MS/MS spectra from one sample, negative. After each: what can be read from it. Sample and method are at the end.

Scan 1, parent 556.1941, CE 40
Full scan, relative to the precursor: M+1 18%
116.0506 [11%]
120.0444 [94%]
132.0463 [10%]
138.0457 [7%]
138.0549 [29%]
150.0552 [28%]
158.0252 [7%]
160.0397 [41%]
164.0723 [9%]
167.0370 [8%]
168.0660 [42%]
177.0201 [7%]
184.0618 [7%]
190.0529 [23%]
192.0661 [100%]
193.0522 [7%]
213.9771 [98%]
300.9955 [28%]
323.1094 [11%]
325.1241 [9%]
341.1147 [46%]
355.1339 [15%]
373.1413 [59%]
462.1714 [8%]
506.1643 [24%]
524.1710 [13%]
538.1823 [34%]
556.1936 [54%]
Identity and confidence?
C26H28F2N7O3S- fits the precursor and fragments; [M-H]- of C26H29F2N7O3S. Structure not assigned. Eluted at 5.4 min.
Peaks: 120.0444: C7H6NO- | 132.0463: C5H7FNO2- | 138.0457: C6H5FN3- | 138.0549: C7H8NO2- | 506.1643: C26H25FN5O3S- (H3FN2 lost) | 538.1823: C26H26F2N7O2S- (H2O lost) | 556.1936: precursor

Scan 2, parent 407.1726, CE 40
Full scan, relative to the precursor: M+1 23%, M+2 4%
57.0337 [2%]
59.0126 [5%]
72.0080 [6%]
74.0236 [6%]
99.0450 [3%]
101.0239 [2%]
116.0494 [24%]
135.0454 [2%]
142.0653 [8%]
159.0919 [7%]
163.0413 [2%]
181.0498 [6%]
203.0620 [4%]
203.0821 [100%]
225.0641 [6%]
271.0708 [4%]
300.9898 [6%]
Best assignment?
The ion is C22H23N4O4-. Eluted at 5.2 min.
Peaks: 59.0126: C2H3O2- | 72.0080: C2H2NO2- | 74.0236: C2H4NO2- | 116.0494: C8H6N- | 142.0653: C10H8N- | 159.0919: C10H11N2- | 203.0821: C11H11N2O2- | 271.0708: C14H11N2O4- (C8H12N2 lost)

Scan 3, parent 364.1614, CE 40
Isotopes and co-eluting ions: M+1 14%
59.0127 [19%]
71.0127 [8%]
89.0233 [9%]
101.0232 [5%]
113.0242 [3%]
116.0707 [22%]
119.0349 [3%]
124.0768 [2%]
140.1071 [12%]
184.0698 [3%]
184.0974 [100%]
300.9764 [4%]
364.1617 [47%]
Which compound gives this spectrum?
Likely formula C15H27NO9 ([M-H]-, ion C15H26NO9-). Eluted at 5.3 min.
Peaks: 59.0127: C2H3O2- | 71.0127: C3H3O2- | 89.0233: C3H5O3- | 101.0232: C4H5O3- | 116.0707: C5H10NO2- | 140.1071: C8H14NO- | 184.0974: C9H14NO3- (C6H12O6 lost) | 364.1617: precursor

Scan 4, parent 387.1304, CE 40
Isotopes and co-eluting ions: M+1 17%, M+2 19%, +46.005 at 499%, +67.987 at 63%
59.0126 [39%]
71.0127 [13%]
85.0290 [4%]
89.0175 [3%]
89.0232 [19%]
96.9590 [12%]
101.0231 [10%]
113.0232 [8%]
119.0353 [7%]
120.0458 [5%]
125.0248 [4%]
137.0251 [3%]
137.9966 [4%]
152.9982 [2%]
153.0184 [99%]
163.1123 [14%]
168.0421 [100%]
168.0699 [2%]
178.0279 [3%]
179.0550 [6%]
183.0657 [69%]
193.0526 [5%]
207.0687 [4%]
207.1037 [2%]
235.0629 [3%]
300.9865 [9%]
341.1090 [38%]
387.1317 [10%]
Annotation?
Likely formula C17H24O10 ([M-H]-, ion C17H23O10-). Eluted at 5.4 min.
Peaks: 59.0126: C2H3O2- | 71.0127: C3H3O2- | 89.0232: C3H5O3- | 101.0231: C4H5O3- | 113.0232: C5H5O3- | 153.0184: C7H5O4- | 163.1123: C11H15O- | 168.0421: C8H8O4-• | 179.0550: C6H11O6- | 183.0657: C9H11O4- | 387.1317: precursor

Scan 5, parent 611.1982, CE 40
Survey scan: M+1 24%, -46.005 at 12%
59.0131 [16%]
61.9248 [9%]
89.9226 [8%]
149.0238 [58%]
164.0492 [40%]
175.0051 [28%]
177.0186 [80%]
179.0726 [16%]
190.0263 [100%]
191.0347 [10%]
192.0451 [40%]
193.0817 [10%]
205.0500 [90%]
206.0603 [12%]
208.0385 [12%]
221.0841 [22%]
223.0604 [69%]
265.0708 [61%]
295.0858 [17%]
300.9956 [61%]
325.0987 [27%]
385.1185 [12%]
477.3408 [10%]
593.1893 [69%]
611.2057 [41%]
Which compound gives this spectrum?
The ion is C28H35O15-. Eluted at 5.3 min.
Peaks: 59.0131: C2H3O2- | 149.0238: C8H5O3- | 177.0186: C9H5O4- | 190.0263: C10H6O4-• | 191.0347: C10H7O4- | 205.0500: C11H9O4- | 223.0604: C11H11O5- | 265.0708: C13H13O6-

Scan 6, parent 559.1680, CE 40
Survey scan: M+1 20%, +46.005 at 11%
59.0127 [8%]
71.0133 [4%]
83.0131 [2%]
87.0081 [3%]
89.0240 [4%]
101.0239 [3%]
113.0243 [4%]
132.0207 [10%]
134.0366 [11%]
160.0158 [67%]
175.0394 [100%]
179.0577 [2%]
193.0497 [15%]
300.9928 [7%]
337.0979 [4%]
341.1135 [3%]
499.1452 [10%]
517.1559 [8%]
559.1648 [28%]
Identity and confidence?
The ion is C24H31O15-. Class: Cinnamic acids and derivatives. Eluted at 5.3 min.
Peaks: 59.0127: C2H3O2- | 134.0366: C8H6O2-• | 175.0394: C10H7O3- | 193.0497: C10H9O4- | 559.1648: precursor

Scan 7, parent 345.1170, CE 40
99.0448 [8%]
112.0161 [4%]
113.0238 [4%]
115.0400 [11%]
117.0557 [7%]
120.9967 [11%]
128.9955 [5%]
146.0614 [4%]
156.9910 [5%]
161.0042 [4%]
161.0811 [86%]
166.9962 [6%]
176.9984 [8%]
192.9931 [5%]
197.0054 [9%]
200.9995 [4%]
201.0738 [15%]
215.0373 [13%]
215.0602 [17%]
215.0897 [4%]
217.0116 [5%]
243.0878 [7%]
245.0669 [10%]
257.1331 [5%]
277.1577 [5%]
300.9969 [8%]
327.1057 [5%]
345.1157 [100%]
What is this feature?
The ion is C13H22NaO9-. Another ion of the same compound would help confirm this. Eluted at 5.5 min.
Peaks: 99.0448: C5H7O2- | 113.0238: C5H5O3- | 115.0400: C5H7O3- | 117.0557: C5H9O3- | 161.0811: C7H13O4- (C6H9NaO5 lost) | 197.0054: C6H6NaO6- (C7H16O3 lost) | 200.9995: C5H6NaO7- (C8H16O2 lost) | 201.0738: C7H14NaO5- (C6H8O4 lost) | 345.1157: precursor

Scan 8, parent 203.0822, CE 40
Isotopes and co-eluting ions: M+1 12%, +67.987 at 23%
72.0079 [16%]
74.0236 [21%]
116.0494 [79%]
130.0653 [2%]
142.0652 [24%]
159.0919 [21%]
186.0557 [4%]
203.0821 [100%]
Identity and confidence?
Level 2: Tryptophan | C11H12N2O2 | [M-H]- | NC(Cc1c[nH]c2ccccc12)C(=O)O. (Organoheterocyclic compounds > Indoles and derivatives). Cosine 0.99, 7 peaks. Eluted at 5.2 min.
Peaks: 72.0079: C2H2NO2- (C9H9N lost) | 74.0236: C2H4NO2- glycinate | 116.0494: C8H6N- (*c1c[nH]c2ccccc12) | 130.0653: C9H8N- (*Cc1c[nH]c2ccccc12) | 142.0652: C10H8N- (CH3NO2 lost) | 159.0919: C10H11N2- (CO2 lost) | 186.0557: C11H8NO2- (NH3 lost) | 203.0821: precursor

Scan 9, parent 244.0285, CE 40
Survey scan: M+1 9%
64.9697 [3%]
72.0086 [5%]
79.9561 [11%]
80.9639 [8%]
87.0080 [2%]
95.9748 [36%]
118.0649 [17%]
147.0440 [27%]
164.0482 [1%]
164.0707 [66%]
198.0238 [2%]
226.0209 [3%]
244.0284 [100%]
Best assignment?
The ion is C9H10NO5S-. Class: Carboxylic acids and derivatives. Eluted at 5.3 min.
Peaks: 64.9697: HO2S- (C9H9NO3 lost) | 72.0086: C2H2NO2- (C7H8O3S lost) | 80.9639: HO3S- (C9H9NO2 lost) | 118.0649: C8H8N- (CH2O5S lost) | 147.0440: C9H7O2- (H3NO3S lost) | 164.0707: C9H10NO2- (SO3 lost) | 244.0284: precursor

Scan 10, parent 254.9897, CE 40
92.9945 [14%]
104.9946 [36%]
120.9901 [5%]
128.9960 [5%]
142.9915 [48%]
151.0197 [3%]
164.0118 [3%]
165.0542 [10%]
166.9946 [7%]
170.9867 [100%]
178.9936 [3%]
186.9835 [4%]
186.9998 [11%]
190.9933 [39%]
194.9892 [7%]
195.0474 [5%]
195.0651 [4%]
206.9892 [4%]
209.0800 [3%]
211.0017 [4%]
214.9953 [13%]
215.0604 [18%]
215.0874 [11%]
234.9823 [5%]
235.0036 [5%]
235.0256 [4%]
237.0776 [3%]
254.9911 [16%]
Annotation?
The ion is C6H2F7O3-. Eluted at 5.3 min.
Peaks: 92.9945: C3F3- (C3H2F4O3 lost) | 104.9946: C4F3- (C2H2F4O3 lost) | 120.9901: C4F3O- (C2H2F4O2 lost) | 142.9915: C4F5- (C2H2F2O3 lost) | 190.9933: C5HF6O- (CHFO2 lost) | 234.9823: C6HF6O3- (HF lost) | 254.9911: precursor

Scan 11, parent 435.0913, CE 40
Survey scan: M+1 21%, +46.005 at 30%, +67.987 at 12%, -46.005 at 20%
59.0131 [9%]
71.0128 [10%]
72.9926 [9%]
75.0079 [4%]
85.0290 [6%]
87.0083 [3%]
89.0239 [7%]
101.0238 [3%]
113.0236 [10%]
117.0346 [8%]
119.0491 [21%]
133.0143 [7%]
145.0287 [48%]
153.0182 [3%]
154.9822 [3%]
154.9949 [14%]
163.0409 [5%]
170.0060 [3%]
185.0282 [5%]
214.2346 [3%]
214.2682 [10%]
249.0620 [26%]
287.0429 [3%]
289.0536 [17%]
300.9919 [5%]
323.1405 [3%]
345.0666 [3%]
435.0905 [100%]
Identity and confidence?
The ion is C18H20NaO11-. Another ion of the same compound would help confirm this. Eluted at 5.3 min.
Peaks: 59.0131: C2H3O2- | 71.0128: C3H3O2- | 72.9926: C2HO3- | 75.0079: C2H3O3- | 85.0290: C4H5O2- | 87.0083: C3H3O3- | 89.0239: C3H5O3- | 101.0238: C4H5O3- | 113.0236: C5H5O3- | 117.0346: C8H5O- | 119.0491: C8H7O- | 133.0143: C4H5O5- | 145.0287: C9H5O2- | 153.0182: C7H5O4- | 154.9822: C2H3O8- | 154.9949: C4H4NaO5- | 185.0282: C4H9O8- | 289.0536: C11H13O9- (C7H7NaO2 lost) | 435.0905: precursor

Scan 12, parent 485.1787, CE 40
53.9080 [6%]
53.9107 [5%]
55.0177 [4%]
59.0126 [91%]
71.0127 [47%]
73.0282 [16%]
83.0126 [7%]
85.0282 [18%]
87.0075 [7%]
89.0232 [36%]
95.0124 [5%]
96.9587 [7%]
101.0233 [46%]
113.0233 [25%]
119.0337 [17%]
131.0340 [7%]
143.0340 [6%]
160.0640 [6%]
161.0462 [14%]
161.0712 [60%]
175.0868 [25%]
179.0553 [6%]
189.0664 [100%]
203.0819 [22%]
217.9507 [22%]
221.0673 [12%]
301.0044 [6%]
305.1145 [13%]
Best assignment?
Likely formula C21H30N2O11 ([M-H]-, ion C21H29N2O11-). Eluted at 5.4 min.
Peaks: 55.0177: C3H3O- | 59.0126: C2H3O2- | 71.0127: C3H3O2- | 73.0282: C3H5O2- | 83.0126: C4H3O2- | 85.0282: C4H5O2- | 87.0075: C3H3O3- | 89.0232: C3H5O3- | 95.0124: C5H3O2- | 101.0233: C4H5O3- | 113.0233: C5H5O3- | 119.0337: C4H7O4- | 131.0340: C5H7O4- | 143.0340: C6H7O4- | 161.0462: C9H7NO2-• | 161.0712: C9H9N2O- | 175.0868: C10H11N2O- | 179.0553: C6H11O6- | 189.0664: C10H9N2O2- | 203.0819: C11H11N2O2- | 221.0673: C11H11NO4-•

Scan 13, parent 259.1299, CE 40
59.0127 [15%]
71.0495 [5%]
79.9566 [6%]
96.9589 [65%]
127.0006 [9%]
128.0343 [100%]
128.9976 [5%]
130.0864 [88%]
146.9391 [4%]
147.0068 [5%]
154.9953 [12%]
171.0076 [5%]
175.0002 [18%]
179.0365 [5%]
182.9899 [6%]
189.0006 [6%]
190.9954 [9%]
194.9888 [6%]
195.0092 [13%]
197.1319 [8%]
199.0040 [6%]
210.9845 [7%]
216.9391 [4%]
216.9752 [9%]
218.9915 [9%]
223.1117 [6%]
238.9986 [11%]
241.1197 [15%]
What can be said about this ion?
The ion is C11H19N2O5-. Class: Carboxylic acids and derivatives. Eluted at 5.3 min.
Peaks: 59.0127: C2H3O2- | 71.0495: C4H7O- (C7H12N2O4 lost) | 128.0343: C5H6NO3- (C6H13NO2 lost) | 130.0864: C6H12NO2- (C5H7NO3 lost)

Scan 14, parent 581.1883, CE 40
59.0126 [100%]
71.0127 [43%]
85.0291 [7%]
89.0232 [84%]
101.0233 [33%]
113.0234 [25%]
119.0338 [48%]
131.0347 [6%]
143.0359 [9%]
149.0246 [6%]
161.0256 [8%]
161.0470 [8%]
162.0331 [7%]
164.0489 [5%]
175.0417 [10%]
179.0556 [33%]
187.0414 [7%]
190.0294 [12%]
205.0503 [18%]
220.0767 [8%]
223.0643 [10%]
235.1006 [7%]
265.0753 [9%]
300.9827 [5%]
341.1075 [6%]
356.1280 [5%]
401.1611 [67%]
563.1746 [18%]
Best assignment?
The ion is C27H33O14-. Another ion of the same compound would help confirm this. Eluted at 5.4 min.
Peaks: 59.0126: C2H3O2- | 71.0127: C3H3O2- | 85.0291: C4H5O2- | 89.0232: C3H5O3- | 101.0233: C4H5O3- | 113.0234: C5H5O3- | 119.0338: C4H7O4- | 131.0347: C5H7O4- | 179.0556: C6H11O6- | 205.0503: C11H9O4- | 341.1075: C12H21O11- | 563.1746: C27H31O13- (H2O lost)

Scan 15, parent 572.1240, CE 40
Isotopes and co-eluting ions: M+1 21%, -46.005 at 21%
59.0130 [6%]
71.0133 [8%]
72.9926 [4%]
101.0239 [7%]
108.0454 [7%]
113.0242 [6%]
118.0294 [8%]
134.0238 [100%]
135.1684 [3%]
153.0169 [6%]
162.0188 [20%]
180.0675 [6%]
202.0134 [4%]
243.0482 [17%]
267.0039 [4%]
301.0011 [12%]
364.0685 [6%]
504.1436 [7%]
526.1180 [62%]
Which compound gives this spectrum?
The ion is C21H27NNaO16-. Class: Benzoxazines. Another ion of the same compound would help confirm this. Eluted at 5.2 min.
Peaks: 59.0130: C2H3O2- | 71.0133: C3H3O2- | 101.0239: C4H5O3- | 108.0454: C6H6NO- | 113.0242: C5H5O3- | 118.0294: C7H4NO- | 134.0238: C7H4NO2- | 301.0011: C5H10NaO13-

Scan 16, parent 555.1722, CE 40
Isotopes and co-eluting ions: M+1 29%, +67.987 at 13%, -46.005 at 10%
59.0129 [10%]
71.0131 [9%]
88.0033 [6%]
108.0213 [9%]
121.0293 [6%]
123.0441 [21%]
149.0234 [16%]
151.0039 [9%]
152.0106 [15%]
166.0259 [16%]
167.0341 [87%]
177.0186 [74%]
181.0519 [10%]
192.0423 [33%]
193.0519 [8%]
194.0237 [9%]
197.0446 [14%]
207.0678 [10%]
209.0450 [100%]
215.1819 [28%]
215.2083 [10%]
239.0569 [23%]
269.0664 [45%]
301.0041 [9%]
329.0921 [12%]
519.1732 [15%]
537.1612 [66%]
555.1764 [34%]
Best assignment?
The ion is C25H31O14-. Eluted at 5.2 min.
Peaks: 59.0129: C2H3O2- | 71.0131: C3H3O2- | 121.0293: C7H5O2- | 123.0441: C7H7O2- | 149.0234: C8H5O3- | 152.0106: C7H4O4-• | 166.0259: C8H6O4-• | 167.0341: C8H7O4- | 177.0186: C9H5O4- | 192.0423: C10H8O4-• | 197.0446: C9H9O5- | 209.0450: C10H9O5-

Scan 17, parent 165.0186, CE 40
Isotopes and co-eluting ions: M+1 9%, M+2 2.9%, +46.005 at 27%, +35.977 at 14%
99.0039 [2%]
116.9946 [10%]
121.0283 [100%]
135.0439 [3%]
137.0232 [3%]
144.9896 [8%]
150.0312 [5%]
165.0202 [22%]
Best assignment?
Likely formula C8H6O4 ([M-H]-, ion C8H5O4-). Eluted at 5.4 min.
Ranked candidates for C8H6O4 [M-H]-: Terephthalic acid, O=C(O)c1ccc(C(=O)O)cc1 0.28 | other 0.72
Peaks: 121.0283: C7H5O2- (CO2 lost) | 165.0202: precursor

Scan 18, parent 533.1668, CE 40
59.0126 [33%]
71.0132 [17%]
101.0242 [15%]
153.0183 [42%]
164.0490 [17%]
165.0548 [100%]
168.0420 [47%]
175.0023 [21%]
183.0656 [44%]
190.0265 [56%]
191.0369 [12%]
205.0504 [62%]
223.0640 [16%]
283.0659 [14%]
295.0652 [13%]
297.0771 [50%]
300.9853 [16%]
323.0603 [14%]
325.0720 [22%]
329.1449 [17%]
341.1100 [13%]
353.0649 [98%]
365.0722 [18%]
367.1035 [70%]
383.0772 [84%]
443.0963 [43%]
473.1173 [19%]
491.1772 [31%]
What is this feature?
Likely formula C26H30O12 ([M-H]-, ion C26H29O12-). Eluted at 5.4 min.
Peaks: 59.0126: C2H3O2- | 71.0132: C3H3O2- | 101.0242: C4H5O3- | 153.0183: C7H5O4- | 165.0548: C9H9O3- | 168.0420: C8H8O4-• | 183.0656: C9H11O4- | 190.0265: C10H6O4-• | 283.0659: C9H15O10- | 295.0652: C10H15O10- | 323.0603: C11H15O11- | 353.0649: C19H13O7- (C7H16O5 lost) | 443.0963: C22H19O10- (C4H10O2 lost)

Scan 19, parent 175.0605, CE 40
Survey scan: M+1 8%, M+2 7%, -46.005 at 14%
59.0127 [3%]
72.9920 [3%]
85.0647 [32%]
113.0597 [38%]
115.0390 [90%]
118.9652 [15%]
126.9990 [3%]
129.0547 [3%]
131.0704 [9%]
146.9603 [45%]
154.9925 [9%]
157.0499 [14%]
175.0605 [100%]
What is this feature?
The ion is C7H11O5-. Class: Fatty Acyls. Eluted at 5.4 min.
Peaks: 85.0647: C5H9O- (C2H2O4 lost) | 113.0597: C6H9O2- (CH2O3 lost) | 115.0390: C5H7O3- (C2H4O2 lost) | 131.0704: C6H11O3- (CO2 lost) | 157.0499: C7H9O4- (H2O lost) | 175.0605: precursor

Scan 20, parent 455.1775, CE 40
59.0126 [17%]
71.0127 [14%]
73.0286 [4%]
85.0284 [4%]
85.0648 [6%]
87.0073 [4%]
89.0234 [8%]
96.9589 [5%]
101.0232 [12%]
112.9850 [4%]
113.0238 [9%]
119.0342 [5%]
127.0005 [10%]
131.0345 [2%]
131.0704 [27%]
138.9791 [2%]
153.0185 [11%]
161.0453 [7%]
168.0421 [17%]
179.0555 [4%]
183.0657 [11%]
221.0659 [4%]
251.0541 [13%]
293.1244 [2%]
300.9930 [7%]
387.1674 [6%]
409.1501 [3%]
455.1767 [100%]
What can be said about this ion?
The ion is C18H31O13-. Eluted at 5.4 min.
Peaks: 59.0126: C2H3O2- | 71.0127: C3H3O2- | 73.0286: C3H5O2- | 85.0284: C4H5O2- | 85.0648: C5H9O- | 87.0073: C3H3O3- | 89.0234: C3H5O3- | 101.0232: C4H5O3- | 113.0238: C5H5O3- | 119.0342: C4H7O4- | 131.0345: C5H7O4- | 131.0704: C6H11O3- | 153.0185: C7H5O4- | 161.0453: C6H9O5- | 168.0421: C8H8O4-• | 179.0555: C6H11O6- | 183.0657: C9H11O4- | 221.0659: C8H13O7- | 455.1767: precursor

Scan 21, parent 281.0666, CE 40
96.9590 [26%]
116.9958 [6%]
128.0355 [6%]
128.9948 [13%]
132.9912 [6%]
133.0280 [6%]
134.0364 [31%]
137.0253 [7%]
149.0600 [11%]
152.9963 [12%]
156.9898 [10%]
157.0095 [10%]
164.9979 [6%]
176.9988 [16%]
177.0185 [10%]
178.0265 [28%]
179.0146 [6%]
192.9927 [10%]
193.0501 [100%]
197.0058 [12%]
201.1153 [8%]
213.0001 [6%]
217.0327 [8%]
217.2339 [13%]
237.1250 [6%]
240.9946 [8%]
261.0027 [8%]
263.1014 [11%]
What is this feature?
The ion is C13H13O7-. Eluted at 5.4 min.
Peaks: 133.0280: C8H5O2- (C5H8O5 lost) | 134.0364: C8H6O2-• | 149.0600: C9H9O2- (C4H4O5 lost) | 177.0185: C9H5O4- (C4H8O3 lost) | 178.0265: C9H6O4-• | 193.0501: C10H9O4- (C3H4O3 lost)

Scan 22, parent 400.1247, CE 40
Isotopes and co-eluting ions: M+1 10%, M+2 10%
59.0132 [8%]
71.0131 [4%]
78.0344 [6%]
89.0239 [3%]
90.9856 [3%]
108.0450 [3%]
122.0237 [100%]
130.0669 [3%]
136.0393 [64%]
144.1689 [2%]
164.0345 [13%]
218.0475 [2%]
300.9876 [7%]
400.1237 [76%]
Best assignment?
Ion formula probably C17H22NO10-. Eluted at 5.3 min.
Peaks: 59.0132: C2H3O2- | 78.0344: C5H4N- | 122.0237: C6H4NO2- | 136.0393: C7H6NO2- | 164.0345: C8H6NO3- | 400.1237: precursor

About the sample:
Sample origin: Triticum aestivum
Mass spectrometer: Thermo Q Exactive HF-X Orbitrap
Study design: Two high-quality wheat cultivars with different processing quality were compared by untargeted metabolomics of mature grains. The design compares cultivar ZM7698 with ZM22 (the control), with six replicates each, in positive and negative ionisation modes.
Sample: extract: 80% methanol; strain: Zhoumai 22; material: grain; method: negative polarity, C18; chromatography: Reversed phase; Thermo Hypersil GOLD C18 (100 x 2.1mm, 1.9um)
Study: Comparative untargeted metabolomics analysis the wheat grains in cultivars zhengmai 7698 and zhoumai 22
